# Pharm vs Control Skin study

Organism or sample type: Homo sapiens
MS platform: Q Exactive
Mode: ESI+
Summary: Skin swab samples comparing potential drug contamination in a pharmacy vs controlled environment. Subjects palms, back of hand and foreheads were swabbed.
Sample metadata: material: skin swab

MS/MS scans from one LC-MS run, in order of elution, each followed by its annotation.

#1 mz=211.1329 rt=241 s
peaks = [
    (81.0702, 30, "C6H9+ (C6H10O3 lost)"),
    (85.0650, 27, "C5H9O+ (C7H10O2 lost)"),
    (93.0702, 27, "C7H9+ (C5H10O3 lost)"),
    (95.0492, 21, "C6H7O+ (C6H12O2 lost)"),
    (95.0855, 31, "C7H11+ (C5H8O3 lost)"),
    (99.0441, 100, "C5H7O2+ (C7H12O lost)"),
    (105.0698, 21, "C8H9+ (C4H10O3 lost)"),
    (107.0854, 37, "C8H11+ (C4H8O3 lost)"),
    (109.0648, 27, "C7H9O+ (C5H10O2 lost)"),
    (119.0856, 32, "C9H11+ (C3H8O3 lost)"),
    (123.0808, 33),
    (133.1013, 41, "C10H13+ (C2H6O3 lost)"),
    (135.0808, 31, "C9H11O+ (C3H8O2 lost)"),
    (147.1168, 33, "C11H15+ (CH2O2 + H2O lost)"),
    (149.0597, 20, "C9H9O2+ (C3H10O lost)"),
    (151.1118, 29, "C10H15O+ (C2H4O2 lost)"),
    (153.0910, 88, "C9H13O2+ (C3H6O lost)"),
    (167.0706, 21, "C9H11O3+ (C3H8 lost)"),
    (175.1120, 22, "C12H15O+ (2 H2O lost)"),
    (193.0759, 22),
    (193.1221, 46, "C12H17O2+ (H2O lost)"),
    (211.1326, 24, "C12H19O3+ (precursor)")
]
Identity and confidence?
Composition C12H19O3+; not identified further.

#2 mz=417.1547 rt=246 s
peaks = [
    (55.0548, 7, "C4H7+"),
    (71.0490, 8, "C4H7O+"),
    (83.0858, 8, "C6H11+"),
    (95.0857, 8, "C7H11+"),
    (99.0440, 24, "C5H7O2+"),
    (107.0855, 9, "C8H11+"),
    (109.1014, 10, "C8H13+"),
    (131.0494, 9, "C9H7O+"),
    (133.1020, 8, "C10H13+"),
    (145.0660, 7),
    (163.0753, 11, "C10H11O2+"),
    (167.0703, 100, "C9H11O3+"),
    (173.0594, 17, "C11H9O2+"),
    (175.0970, 8, "C8H15O4+"),
    (181.0497, 69, "C9H9O4+"),
    (191.0703, 56, "C11H11O3+"),
    (195.9743, 7),
    (213.1111, 9),
    (239.0630, 7),
    (378.3611, 9),
    (387.1412, 12),
    (417.1537, 12, "C22H25O8+ (precursor)")
]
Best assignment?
Composition C22H25O8+; not identified further. Likely class: Furanoid lignans.

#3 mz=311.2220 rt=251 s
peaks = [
    (67.0546, 31, "C5H7+"),
    (71.0858, 73, "C5H11+"),
    (93.0698, 51, "C7H9+"),
    (95.0856, 54, "C7H11+"),
    (99.0805, 67, "C6H11O+"),
    (107.0856, 44, "C8H11+"),
    (109.1011, 48, "C8H13+"),
    (119.0855, 37, "C9H11+ (C9H20O4 lost)"),
    (121.1012, 32, "C9H13+ (C9H18O4 lost)"),
    (123.0802, 41),
    (125.0962, 32, "C8H13O+ (C10H18O3 lost)"),
    (133.1012, 51, "C10H13+ (C8H18O4 lost)"),
    (139.1117, 35, "C9H15O+ (C9H16O3 lost)"),
    (141.0909, 42, "C8H13O2+ (C10H18O2 lost)"),
    (149.0965, 45, "C10H13O+ (C8H18O3 lost)"),
    (151.1119, 44, "C10H15O+ (C8H16O3 lost)"),
    (155.1065, 43, "C9H15O2+ (C9H16O2 lost)"),
    (161.0958, 43, "C11H13O+ (C7H18O3 lost)"),
    (177.1274, 40, "C12H17O+ (C6H14O3 lost)"),
    (179.1067, 40, "C11H15O2+ (C7H16O2 lost)"),
    (275.2006, 100, "C18H27O2+ (2 H2O lost)"),
    (293.2112, 84, "C18H29O3+ (H2O lost)")
]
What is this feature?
Composition C18H31O4+; not identified further.

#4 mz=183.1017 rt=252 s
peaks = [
    (67.0546, 9, "C5H7+ (C5H8O3 lost)"),
    (71.0495, 13, "C4H7O+ (C6H8O2 lost)"),
    (81.0702, 19, "C6H9+ (C4H6O3 lost)"),
    (93.0701, 40, "C7H9+ (C3H6O3 lost)"),
    (95.0492, 37, "C6H7O+ (C4H8O2 lost)"),
    (95.0856, 45, "C7H11+ (C3H4O3 lost)"),
    (97.0650, 42, "C6H9O+ (C4H6O2 lost)"),
    (99.0441, 29, "C5H7O2+ (C5H8O lost)"),
    (109.0650, 8, "C7H9O+ (C3H6O2 lost)"),
    (109.1014, 24, "C8H13+ (C2H2O3 lost)"),
    (113.9638, 8),
    (119.0856, 23, "C9H11+ (CH2O2 + H2O lost)"),
    (123.0442, 30, "C7H7O2+ (C3H8O lost)"),
    (123.0805, 68),
    (125.0598, 100, "C7H9O2+ (C3H6O lost)"),
    (137.0962, 67, "C9H13O+ (CH2O2 lost)"),
    (140.0470, 8),
    (147.0804, 26, "C10H11O+ (2 H2O lost)"),
    (155.0703, 11, "C8H11O3+ (C2H4 lost)"),
    (155.1069, 17, "C9H15O2+ (CO lost)"),
    (165.0912, 75, "C10H13O2+ (H2O lost)"),
    (183.1018, 34, "C10H15O3+ (precursor)")
]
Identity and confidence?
Composition C10H15O3+; not identified further.

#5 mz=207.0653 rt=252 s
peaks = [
    (91.0542, 10, "C7H7+ (C4H4O4 lost)"),
    (93.0701, 4, "C7H9+ (C4H2O4 lost)"),
    (95.0492, 3, "C6H7O+ (C5H4O3 lost)"),
    (107.0857, 3, "C8H11+ (C3O4 lost)"),
    (109.0644, 3, "C7H9O+ (C4H2O3 lost)"),
    (119.0493, 23, "C8H7O+ (C3H4O3 lost)"),
    (121.0646, 7, "C8H9O+ (C3H2O3 lost)"),
    (123.0439, 4, "C7H7O2+ (C4H4O2 lost)"),
    (136.0518, 6, "C8H8O2+•"),
    (147.0439, 25, "C9H7O2+ (C2H4O2 lost)"),
    (147.1172, 3),
    (149.0239, 4, "C8H5O3+ (C3H6O lost)"),
    (149.0596, 5, "C9H9O2+ (C2H2O2 lost)"),
    (149.0963, 13),
    (151.0755, 16, "C9H11O2+ (C2O2 lost)"),
    (161.0963, 3),
    (164.0469, 26, "C9H8O3+•"),
    (174.0312, 5, "C10H6O3+•"),
    (177.0543, 3, "C10H9O3+ (CH2O lost)"),
    (179.0705, 29, "C10H11O3+ (CO lost)"),
    (192.0414, 12, "C10H8O4+•"),
    (207.0654, 100, "C11H11O4+ (precursor)")
]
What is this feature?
Composition C11H11O4+; not identified further.

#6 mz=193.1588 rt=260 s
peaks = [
    (81.0701, 7, "C6H9+ (C7H12O lost)"),
    (91.0545, 5, "C7H7+ (C6H14O lost)"),
    (93.0699, 56, "C7H9+ (C6H12O lost)"),
    (105.0699, 13, "C8H9+ (C5H12O lost)"),
    (107.0853, 12, "C8H11+ (C5H10O lost)"),
    (119.0855, 14, "C9H11+ (C4H10O lost)"),
    (133.0647, 8),
    (133.1012, 10, "C10H13+ (C3H8O lost)"),
    (135.0804, 3),
    (135.1168, 100, "C10H15+ (C3H6O lost)"),
    (147.1169, 10, "C11H15+ (C2H6O lost)"),
    (161.0598, 11),
    (175.1124, 3),
    (175.1485, 22, "C13H19+ (H2O lost)"),
    (193.1588, 4, "C13H21O+ (precursor)")
]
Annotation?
C13H21O+; most likely C13H20O as [M+H]+. No structure assigned.
Candidates for C13H20O [M+H]+, with the chance of each: Ionone, CC(=O)C=CC1C(C)=CCCC1(C)C, p=5% | 1-(3-methyl-6-prop-1-en-2-ylcyclohex-2-en-1-yl)propan-2-one, C=C(C)C1CCC(C)=CC1CC(C)=O, p=5% | pseudoionone, CC(=O)C=CC=C(C)CCC=C(C)C, p=4% | none of these, p=86%

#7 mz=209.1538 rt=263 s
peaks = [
    (55.0185, 14, "C3H3O+ (C10H18O lost)"),
    (71.0497, 24, "C4H7O+ (C9H14O lost)"),
    (81.0703, 14, "C6H9+ (C7H12O2 lost)"),
    (83.0493, 14, "C5H7O+ (C8H14O lost)"),
    (93.0701, 29, "C7H9+ (C6H12O2 lost)"),
    (95.0492, 13, "C6H7O+ (C7H14O lost)"),
    (95.0858, 13, "C7H11+ (C6H10O2 lost)"),
    (99.0443, 26, "C5H7O2+ (C8H14 lost)"),
    (99.0806, 13, "C6H11O+ (C7H10O lost)"),
    (106.0411, 21, "C7H6O+•"),
    (107.0856, 27, "C8H11+ (C5H10O2 lost)"),
    (121.0649, 35, "C8H9O+ (C5H12O lost)"),
    (123.0806, 34),
    (133.1012, 23, "C10H13+ (C3H8O2 lost)"),
    (135.0806, 15, "C9H11O+ (C4H10O lost)"),
    (149.0600, 29),
    (151.1118, 24, "C10H15O+ (C3H6O lost)"),
    (153.0913, 12, "C9H13O2+ (C4H8 lost)"),
    (177.0552, 25),
    (191.1071, 12),
    (191.1438, 14, "C13H19O+ (H2O lost)"),
    (209.1538, 100, "C13H21O2+ (precursor)")
]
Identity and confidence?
Composition C13H21O2+; not identified further.

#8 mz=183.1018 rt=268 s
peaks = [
    (57.0342, 22, "C3H5O+ (C7H10O2 lost)"),
    (67.0549, 17, "C5H7+ (C5H8O3 lost)"),
    (81.0703, 20, "C6H9+ (C4H6O3 lost)"),
    (85.0653, 19, "C5H9O+ (C5H6O2 lost)"),
    (93.0700, 33, "C7H9+ (C3H6O3 lost)"),
    (95.0492, 100, "C6H7O+ (C4H8O2 lost)"),
    (95.0856, 69, "C7H11+ (C3H4O3 lost)"),
    (97.0650, 44, "C6H9O+ (C4H6O2 lost)"),
    (99.0442, 36, "C5H7O2+ (C5H8O lost)"),
    (109.1015, 30, "C8H13+ (C2H2O3 lost)"),
    (113.9639, 50),
    (119.0854, 30, "C9H11+ (CH2O2 + H2O lost)"),
    (123.0441, 88, "C7H7O2+ (C3H8O lost)"),
    (123.0806, 73),
    (125.0599, 59, "C7H9O2+ (C3H6O lost)"),
    (137.0962, 40, "C9H13O+ (CH2O2 lost)"),
    (140.0472, 19, "C7H8O3+•"),
    (141.9590, 14),
    (147.0806, 32, "C10H11O+ (2 H2O lost)"),
    (155.0703, 31, "C8H11O3+ (C2H4 lost)"),
    (165.0913, 78, "C10H13O2+ (H2O lost)"),
    (183.1016, 38, "C10H15O3+ (precursor)")
]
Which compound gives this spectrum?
Composition C10H15O3+; not identified further.

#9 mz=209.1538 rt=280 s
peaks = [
    (55.0184, 20, "C3H3O+ (C10H18O lost)"),
    (71.0496, 17, "C4H7O+ (C9H14O lost)"),
    (81.0701, 17, "C6H9+ (C7H12O2 lost)"),
    (93.0701, 33, "C7H9+ (C6H12O2 lost)"),
    (95.0858, 14, "C7H11+ (C6H10O2 lost)"),
    (99.0442, 27, "C5H7O2+ (C8H14 lost)"),
    (99.0806, 14, "C6H11O+ (C7H10O lost)"),
    (107.0494, 18, "C7H7O+ (C6H14O lost)"),
    (107.0853, 28, "C8H11+ (C5H10O2 lost)"),
    (109.1012, 15, "C8H13+ (C5H8O2 lost)"),
    (121.0651, 15, "C8H9O+ (C5H12O lost)"),
    (121.1013, 23, "C9H13+ (C4H8O2 lost)"),
    (123.0806, 31),
    (133.1014, 18, "C10H13+ (C3H8O2 lost)"),
    (135.1167, 17, "C10H15+ (C3H6O2 lost)"),
    (145.1013, 23, "C11H13+ (C2H8O2 lost)"),
    (149.0964, 23, "C10H13O+ (C3H8O lost)"),
    (151.1118, 16, "C10H15O+ (C3H6O lost)"),
    (163.1121, 19, "C11H15O+ (C2H6O lost)"),
    (177.0547, 21),
    (191.1070, 18),
    (209.1537, 100, "C13H21O2+ (precursor)")
]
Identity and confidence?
Composition C13H21O2+; not identified further.

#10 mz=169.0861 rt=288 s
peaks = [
    (67.0548, 12, "C5H7+ (C4H6O3 lost)"),
    (79.0547, 12, "C6H7+ (C3H6O3 lost)"),
    (81.0701, 62, "C6H9+ (C3H4O3 lost)"),
    (83.0491, 6, "C5H7O+ (C4H6O2 lost)"),
    (93.0701, 7, "C7H9+ (C2H4O3 lost)"),
    (95.0856, 32, "C7H11+ (C2H2O3 lost)"),
    (100.1124, 8),
    (105.0700, 8, "C8H9+ (CH2O2 + H2O lost)"),
    (109.0290, 13, "C6H5O2+ (C3H8O lost)"),
    (109.0649, 100, "C7H9O+ (C2H4O2 lost)"),
    (109.1015, 10),
    (111.0441, 40, "C6H7O2+ (C3H6O lost)"),
    (111.0807, 10, "C7H11O+ (C2H2O2 lost)"),
    (123.0806, 62),
    (123.1176, 10),
    (124.1125, 13),
    (125.1080, 17),
    (126.0314, 11, "C6H6O3+•"),
    (127.0761, 14, "C7H11O2+ (C2H2O lost)"),
    (141.0547, 47, "C7H9O3+ (C2H4 lost)"),
    (151.0760, 7, "C9H11O2+ (H2O lost)"),
    (169.0868, 18, "C9H13O3+ (precursor)")
]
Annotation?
C9H13O3+; most likely C9H12O3 as [M+H]+. No structure assigned.
Candidates for C9H12O3 [M+H]+, with the chance of each: 3-methyl-2-(3-oxobutyl)-2H-furan-5-one, CC(=O)CCC1OC(=O)C=C1C, p=24% | CC(=O)CCC1=C(C)COC1=O (in silico), p=8% | 3,5-dimethyl-5-(2-oxopropyl)furan-2-one, CC(=O)CC1(C)C=C(C)C(=O)O1, p=5% | 2-(3-oxobutyl)cyclopentane-1,3-dione, CC(=O)CCC1C(=O)CCC1=O, p=3% | none of these, p=60%

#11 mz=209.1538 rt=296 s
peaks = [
    (55.0183, 10, "C3H3O+ (C10H18O lost)"),
    (71.0494, 18, "C4H7O+ (C9H14O lost)"),
    (81.0704, 11, "C6H9+ (C7H12O2 lost)"),
    (85.0649, 10, "C5H9O+ (C8H12O lost)"),
    (93.0702, 29, "C7H9+ (C6H12O2 lost)"),
    (95.0855, 23, "C7H11+ (C6H10O2 lost)"),
    (99.0441, 17, "C5H7O2+ (C8H14 lost)"),
    (107.0858, 28, "C8H11+ (C5H10O2 lost)"),
    (109.0647, 10, "C7H9O+ (C6H12O lost)"),
    (109.1012, 11, "C8H13+ (C5H8O2 lost)"),
    (121.1013, 21, "C9H13+ (C4H8O2 lost)"),
    (123.0807, 22),
    (125.0962, 13, "C8H13O+ (C5H8O lost)"),
    (133.1013, 21, "C10H13+ (C3H8O2 lost)"),
    (135.0802, 12, "C9H11O+ (C4H10O lost)"),
    (135.1171, 15, "C10H15+ (C3H6O2 lost)"),
    (145.1015, 11, "C11H13+ (C2H8O2 lost)"),
    (149.0596, 11),
    (151.1125, 17, "C10H15O+ (C3H6O lost)"),
    (191.0702, 12),
    (191.1067, 20),
    (209.1537, 100, "C13H21O2+ (precursor)")
]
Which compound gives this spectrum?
Composition C13H21O2+; not identified further.

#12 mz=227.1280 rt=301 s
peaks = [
    (55.0549, 12, "C4H7+ (C8H12O4 lost)"),
    (67.0549, 12, "C5H7+ (C7H12O4 lost)"),
    (69.0705, 11, "C5H9+ (C7H10O4 lost)"),
    (79.0547, 10, "C6H7+ (C6H12O4 lost)"),
    (81.0701, 9, "C6H9+ (C6H10O4 lost)"),
    (83.0860, 12, "C6H11+ (C6H8O4 lost)"),
    (93.0701, 9, "C7H9+ (C5H10O4 lost)"),
    (95.0858, 9, "C7H11+ (C5H8O4 lost)"),
    (97.1012, 42, "C7H13+ (C5H6O4 lost)"),
    (99.0446, 9, "C5H7O2+ (C7H12O2 lost)"),
    (107.0855, 24, "C8H11+ (C4H8O4 lost)"),
    (109.1013, 36, "C8H13+ (C4H6O4 lost)"),
    (121.1015, 11, "C9H13+ (C3H6O4 lost)"),
    (123.0804, 23),
    (125.0963, 61, "C8H13O+ (C4H6O3 lost)"),
    (127.1117, 10, "C8H15O+ (C4H4O3 lost)"),
    (135.0807, 10, "C9H11O+ (C3H8O3 lost)"),
    (151.1121, 14, "C10H15O+ (C2H4O3 lost)"),
    (171.1019, 10, "C9H15O3+ (C3H4O lost)"),
    (189.1121, 22, "C9H17O4+ (C3H2 lost)"),
    (209.1549, 18),
    (227.1281, 100, "C12H19O4+ (precursor)")
]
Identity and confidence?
Composition C12H19O4+; not identified further. May be an in-source fragment.

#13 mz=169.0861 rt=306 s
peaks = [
    (55.0547, 5, "C4H7+ (C5H6O3 lost)"),
    (67.0547, 13, "C5H7+ (C4H6O3 lost)"),
    (79.0546, 11, "C6H7+ (C3H6O3 lost)"),
    (81.0701, 54, "C6H9+ (C3H4O3 lost)"),
    (93.0699, 6, "C7H9+ (C2H4O3 lost)"),
    (95.0855, 25, "C7H11+ (C2H2O3 lost)"),
    (97.0653, 5, "C6H9O+ (C3H4O2 lost)"),
    (109.0285, 19, "C6H5O2+ (C3H8O lost)"),
    (109.0650, 100, "C7H9O+ (C2H4O2 lost)"),
    (109.1010, 8),
    (111.0441, 35, "C6H7O2+ (C3H6O lost)"),
    (123.0805, 76),
    (123.1174, 6),
    (124.1123, 18),
    (125.1075, 16),
    (126.0314, 8),
    (127.0756, 14, "C7H11O2+ (C2H2O lost)"),
    (140.1306, 6),
    (141.0547, 37, "C7H9O3+ (C2H4 lost)"),
    (141.0912, 7, "C8H13O2+ (CO lost)"),
    (151.0758, 8, "C9H11O2+ (H2O lost)"),
    (169.0864, 27, "C9H13O3+ (precursor)")
]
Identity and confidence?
C9H13O3+; most likely C9H12O3 as [M+H]+. No structure assigned.
Candidates for C9H12O3 [M+H]+, with the chance of each: 3-methyl-2-(3-oxobutyl)-2H-furan-5-one, CC(=O)CCC1OC(=O)C=C1C, p=24% | CC(=O)CCC1=C(C)COC1=O (in silico), p=8% | 3,5-dimethyl-5-(2-oxopropyl)furan-2-one, CC(=O)CC1(C)C=C(C)C(=O)O1, p=5% | 2-(3-oxobutyl)cyclopentane-1,3-dione, CC(=O)CCC1C(=O)CCC1=O, p=3% | none of these, p=60%

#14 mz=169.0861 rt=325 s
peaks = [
    (55.0549, 6, "C4H7+ (C5H6O3 lost)"),
    (67.0546, 8, "C5H7+ (C4H6O3 lost)"),
    (79.0544, 8, "C6H7+ (C3H6O3 lost)"),
    (81.0701, 52, "C6H9+ (C3H4O3 lost)"),
    (93.0697, 8, "C7H9+ (C2H4O3 lost)"),
    (95.0854, 20, "C7H11+ (C2H2O3 lost)"),
    (99.0805, 8, "C6H11O+ (C3H2O2 lost)"),
    (100.1119, 4),
    (109.0286, 10, "C6H5O2+ (C3H8O lost)"),
    (109.0649, 100, "C7H9O+ (C2H4O2 lost)"),
    (109.1012, 5),
    (111.0442, 37, "C6H7O2+ (C3H6O lost)"),
    (111.0808, 9, "C7H11O+ (C2H2O2 lost)"),
    (123.0805, 60),
    (123.1171, 7),
    (124.1120, 12),
    (125.1073, 10),
    (126.0313, 6),
    (127.0755, 13, "C7H11O2+ (C2H2O lost)"),
    (141.0546, 32, "C7H9O3+ (C2H4 lost)"),
    (151.0755, 7, "C9H11O2+ (H2O lost)"),
    (169.0865, 22, "C9H13O3+ (precursor)")
]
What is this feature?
C9H13O3+; most likely C9H12O3 as [M+H]+. No structure assigned.
Candidates for C9H12O3 [M+H]+, with the chance of each: 3-methyl-2-(3-oxobutyl)-2H-furan-5-one, CC(=O)CCC1OC(=O)C=C1C, p=24% | CC(=O)CCC1=C(C)COC1=O (in silico), p=8% | 3,5-dimethyl-5-(2-oxopropyl)furan-2-one, CC(=O)CC1(C)C=C(C)C(=O)O1, p=5% | 2-(3-oxobutyl)cyclopentane-1,3-dione, CC(=O)CCC1C(=O)CCC1=O, p=3% | none of these, p=60%

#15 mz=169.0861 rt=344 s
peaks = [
    (55.0547, 3),
    (67.0545, 4),
    (69.0340, 4, "C4H5O+ (C5H8O2 lost)"),
    (79.0543, 5, "C6H7+ (C3H6O3 lost)"),
    (81.0701, 43, "C6H9+ (C3H4O3 lost)"),
    (85.0651, 4, "C5H9O+ (C4H4O2 lost)"),
    (95.0856, 13, "C7H11+ (C2H2O3 lost)"),
    (99.0804, 7, "C6H11O+ (C3H2O2 lost)"),
    (100.1121, 8),
    (109.0285, 10, "C6H5O2+ (C3H8O lost)"),
    (109.0649, 100, "C7H9O+ (C2H4O2 lost)"),
    (111.0441, 36, "C6H7O2+ (C3H6O lost)"),
    (118.0352, 5),
    (123.0803, 56),
    (123.1168, 5),
    (125.1076, 11),
    (127.0754, 14, "C7H11O2+ (C2H2O lost)"),
    (141.0547, 30, "C7H9O3+ (C2H4 lost)"),
    (151.0755, 7, "C9H11O2+ (H2O lost)"),
    (169.0861, 17, "C9H13O3+ (precursor)")
]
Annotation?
C9H13O3+; most likely C9H12O3 as [M+H]+. No structure assigned.
Candidates for C9H12O3 [M+H]+, with the chance of each: 3-methyl-2-(3-oxobutyl)-2H-furan-5-one, CC(=O)CCC1OC(=O)C=C1C, p=24% | CC(=O)CCC1=C(C)COC1=O (in silico), p=8% | 3,5-dimethyl-5-(2-oxopropyl)furan-2-one, CC(=O)CC1(C)C=C(C)C(=O)O1, p=5% | 2-(3-oxobutyl)cyclopentane-1,3-dione, CC(=O)CCC1C(=O)CCC1=O, p=3% | none of these, p=60%

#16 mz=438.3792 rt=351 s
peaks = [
    (57.0704, 56, "C4H9+"),
    (71.0858, 57, "C5H11+"),
    (85.1014, 50, "C6H13+"),
    (89.0598, 100),
    (99.1171, 6, "C7H15+"),
    (133.0861, 74),
    (151.0972, 7, "C6H15O4+"),
    (169.1216, 5, "C10H17O2+"),
    (177.1116, 10),
    (185.0522, 4),
    (232.8217, 5),
    (239.1487, 31, "C10H23O6+ (C13H29N lost)"),
    (360.1976, 6),
    (421.3532, 28, "C23H49O6+ (NH3 lost)")
]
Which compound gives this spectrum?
C23H52NO6+; most likely C23H48O6 as [M+NH4]+. No structure assigned. Likely class: Organooxygen compounds.
Candidates for C23H48O6 [M+NH4]+, with the chance of each: 2-[2-[2-[2-(2-tridecoxyethoxy)ethoxy]ethoxy]ethoxy]ethanol, CCCCCCCCCCCCCOCCOCCOCCOCCOCCO, p=30% | none of these, p=70%

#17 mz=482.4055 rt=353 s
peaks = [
    (57.0704, 48, "C4H9+"),
    (69.0702, 5, "C5H9+"),
    (71.0859, 43, "C5H11+"),
    (73.0651, 5, "C4H9O+"),
    (85.1012, 24, "C6H13+"),
    (87.0440, 5, "C4H7O2+"),
    (89.0598, 100),
    (111.1174, 5, "C8H15+"),
    (133.0860, 47),
    (177.1122, 12),
    (245.3044, 3),
    (283.1765, 16),
    (465.3767, 10),
    (477.3950, 4)
]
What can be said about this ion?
C25H56NO7+; most likely C25H52O7 as [M+NH4]+. No structure assigned. Likely class: Organooxygen compounds.
Candidates for C25H52O7 [M+NH4]+, with the chance of each: CCCCCCCCCCCCCOCCOCCOCCOCCOCCOCCO, p=30% | CC(C)CCCCCCCCCCOCCOCCOCCOCCOCCOCCO, p=11% | none of these, p=59%

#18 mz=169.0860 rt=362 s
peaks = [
    (54.9171, 3),
    (69.0338, 6, "C4H5O+ (C5H8O2 lost)"),
    (79.0544, 7, "C6H7+ (C3H6O3 lost)"),
    (81.0702, 43, "C6H9+ (C3H4O3 lost)"),
    (85.0650, 5, "C5H9O+ (C4H4O2 lost)"),
    (95.0491, 6, "C6H7O+ (C3H6O2 lost)"),
    (95.0857, 18, "C7H11+ (C2H2O3 lost)"),
    (99.0802, 6, "C6H11O+ (C3H2O2 lost)"),
    (109.0286, 9, "C6H5O2+ (C3H8O lost)"),
    (109.0649, 100, "C7H9O+ (C2H4O2 lost)"),
    (109.1015, 5),
    (111.0442, 41, "C6H7O2+ (C3H6O lost)"),
    (123.0806, 67),
    (123.1169, 4),
    (124.1122, 13),
    (125.1073, 8),
    (127.0754, 15, "C7H11O2+ (C2H2O lost)"),
    (141.0549, 24, "C7H9O3+ (C2H4 lost)"),
    (146.0303, 6),
    (151.0758, 13, "C9H11O2+ (H2O lost)"),
    (169.0863, 22, "C9H13O3+ (precursor)")
]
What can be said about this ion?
C9H13O3+; most likely C9H12O3 as [M+H]+. No structure assigned.
Candidates for C9H12O3 [M+H]+, with the chance of each: 3-methyl-2-(3-oxobutyl)-2H-furan-5-one, CC(=O)CCC1OC(=O)C=C1C, p=24% | CC(=O)CCC1=C(C)COC1=O (in silico), p=8% | 3,5-dimethyl-5-(2-oxopropyl)furan-2-one, CC(=O)CC1(C)C=C(C)C(=O)O1, p=5% | 2-(3-oxobutyl)cyclopentane-1,3-dione, CC(=O)CCC1C(=O)CCC1=O, p=3% | none of these, p=60%

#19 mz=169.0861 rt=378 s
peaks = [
    (69.0341, 5, "C4H5O+ (C5H8O2 lost)"),
    (79.0544, 8, "C6H7+ (C3H6O3 lost)"),
    (81.0702, 43, "C6H9+ (C3H4O3 lost)"),
    (95.0857, 14, "C7H11+ (C2H2O3 lost)"),
    (99.0806, 4, "C6H11O+ (C3H2O2 lost)"),
    (105.0704, 5, "C8H9+ (CH2O2 + H2O lost)"),
    (109.0288, 5, "C6H5O2+ (C3H8O lost)"),
    (109.0650, 100, "C7H9O+ (C2H4O2 lost)"),
    (109.1014, 5),
    (111.0443, 26, "C6H7O2+ (C3H6O lost)"),
    (123.0804, 48),
    (124.1122, 8),
    (126.0319, 6),
    (127.0757, 17, "C7H11O2+ (C2H2O lost)"),
    (141.0549, 18, "C7H9O3+ (C2H4 lost)"),
    (151.0755, 8, "C9H11O2+ (H2O lost)"),
    (169.0863, 18, "C9H13O3+ (precursor)")
]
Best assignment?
C9H13O3+; most likely C9H12O3 as [M+H]+. No structure assigned.
Candidates for C9H12O3 [M+H]+, with the chance of each: 3-methyl-2-(3-oxobutyl)-2H-furan-5-one, CC(=O)CCC1OC(=O)C=C1C, p=24% | CC(=O)CCC1=C(C)COC1=O (in silico), p=8% | 3,5-dimethyl-5-(2-oxopropyl)furan-2-one, CC(=O)CC1(C)C=C(C)C(=O)O1, p=5% | 2-(3-oxobutyl)cyclopentane-1,3-dione, CC(=O)CCC1C(=O)CCC1=O, p=3% | none of these, p=60%

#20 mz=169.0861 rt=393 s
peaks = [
    (53.9414, 5),
    (69.0338, 7, "C4H5O+ (C5H8O2 lost)"),
    (81.0702, 43, "C6H9+ (C3H4O3 lost)"),
    (95.0855, 16, "C7H11+ (C2H2O3 lost)"),
    (99.0802, 6, "C6H11O+ (C3H2O2 lost)"),
    (105.0700, 6, "C8H9+ (CH2O2 + H2O lost)"),
    (109.0288, 6, "C6H5O2+ (C3H8O lost)"),
    (109.0650, 100, "C7H9O+ (C2H4O2 lost)"),
    (111.0441, 36, "C6H7O2+ (C3H6O lost)"),
    (111.0806, 6, "C7H11O+ (C2H2O2 lost)"),
    (123.0805, 54),
    (123.1174, 8),
    (124.1121, 11),
    (125.1074, 6),
    (126.0315, 6),
    (126.1277, 6),
    (127.0752, 13, "C7H11O2+ (C2H2O lost)"),
    (141.0545, 17, "C7H9O3+ (C2H4 lost)"),
    (146.0305, 6),
    (151.0754, 9, "C9H11O2+ (H2O lost)"),
    (169.0856, 28, "C9H13O3+ (precursor)")
]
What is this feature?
C9H13O3+; most likely C9H12O3 as [M+H]+. No structure assigned.
Candidates for C9H12O3 [M+H]+, with the chance of each: 3-methyl-2-(3-oxobutyl)-2H-furan-5-one, CC(=O)CCC1OC(=O)C=C1C, p=24% | CC(=O)CCC1=C(C)COC1=O (in silico), p=8% | 3,5-dimethyl-5-(2-oxopropyl)furan-2-one, CC(=O)CC1(C)C=C(C)C(=O)O1, p=5% | 2-(3-oxobutyl)cyclopentane-1,3-dione, CC(=O)CCC1C(=O)CCC1=O, p=3% | none of these, p=60%

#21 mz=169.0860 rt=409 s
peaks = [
    (69.0339, 13, "C4H5O+ (C5H8O2 lost)"),
    (81.0700, 50, "C6H9+ (C3H4O3 lost)"),
    (82.9107, 6),
    (95.0856, 13, "C7H11+ (C2H2O3 lost)"),
    (100.1123, 10),
    (109.0650, 100, "C7H9O+ (C2H4O2 lost)"),
    (111.0441, 36, "C6H7O2+ (C3H6O lost)"),
    (123.0807, 50),
    (127.0754, 14, "C7H11O2+ (C2H2O lost)"),
    (141.0547, 24, "C7H9O3+ (C2H4 lost)"),
    (141.0918, 8, "C8H13O2+ (CO lost)"),
    (151.0763, 7, "C9H11O2+ (H2O lost)"),
    (169.0863, 24, "C9H13O3+ (precursor)")
]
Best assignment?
C9H13O3+; most likely C9H12O3 as [M+H]+. No structure assigned.
Candidates for C9H12O3 [M+H]+, with the chance of each: 3-methyl-2-(3-oxobutyl)-2H-furan-5-one, CC(=O)CCC1OC(=O)C=C1C, p=24% | CC(=O)CCC1=C(C)COC1=O (in silico), p=8% | 3,5-dimethyl-5-(2-oxopropyl)furan-2-one, CC(=O)CC1(C)C=C(C)C(=O)O1, p=5% | 2-(3-oxobutyl)cyclopentane-1,3-dione, CC(=O)CCC1C(=O)CCC1=O, p=3% | none of these, p=60%

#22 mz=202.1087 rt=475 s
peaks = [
    (79.0295, 4, "C4H3N2+ (C6H9N3 lost)"),
    (93.0449, 5, "C5H5N2+ (C5H7N3 lost)"),
    (120.0560, 14, "C6H6N3+ (C4H6N2 lost)"),
    (121.0633, 5),
    (160.1037, 4),
    (161.0823, 100, "C8H9N4+ (C2H3N lost)"),
    (179.0934, 8),
    (197.1338, 4),
    (202.1097, 16, "C10H12N5+ (precursor)")
]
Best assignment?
Composition C10H12N5+; not identified further.

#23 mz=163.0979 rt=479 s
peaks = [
    (54.0344, 91, "C3H4N+ (C5H7N3 lost)"),
    (81.0449, 51, "C4H5N2+ (C4H6N2 lost)"),
    (82.0527, 36),
    (95.0606, 11, "C5H7N2+ (C3H4N2 lost)"),
    (97.0762, 7, "C5H9N2+ (C3H2N2 lost)"),
    (98.0712, 9, "C4H8N3+ (C4H3N lost)"),
    (105.0336, 14),
    (105.0438, 4),
    (122.0714, 100, "C6H8N3+ (C2H3N lost)"),
    (123.0790, 34),
    (136.0870, 52, "C7H10N3+ (HCN lost)"),
    (140.0819, 19),
    (163.0980, 74, "C8H11N4+ (precursor)")
]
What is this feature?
Composition C8H11N4+; not identified further.

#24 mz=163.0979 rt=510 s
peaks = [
    (54.0344, 100, "C3H4N+ (C5H7N3 lost)"),
    (81.0449, 39, "C4H5N2+ (C4H6N2 lost)"),
    (82.0528, 33),
    (95.0605, 13, "C5H7N2+ (C3H4N2 lost)"),
    (97.0761, 7, "C5H9N2+ (C3H2N2 lost)"),
    (105.0337, 12),
    (122.0714, 98, "C6H8N3+ (C2H3N lost)"),
    (123.0791, 28),
    (136.0869, 48, "C7H10N3+ (HCN lost)"),
    (140.0818, 18),
    (163.0979, 87, "C8H11N4+ (precursor)")
]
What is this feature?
Composition C8H11N4+; not identified further.

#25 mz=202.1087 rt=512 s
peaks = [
    (68.0496, 3),
    (79.0294, 4, "C4H3N2+ (C6H9N3 lost)"),
    (120.0559, 17, "C6H6N3+ (C4H6N2 lost)"),
    (121.0636, 5),
    (161.0823, 100, "C8H9N4+ (C2H3N lost)"),
    (179.0930, 5),
    (202.1085, 12, "C10H12N5+ (precursor)")
]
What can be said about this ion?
Composition C10H12N5+; not identified further.
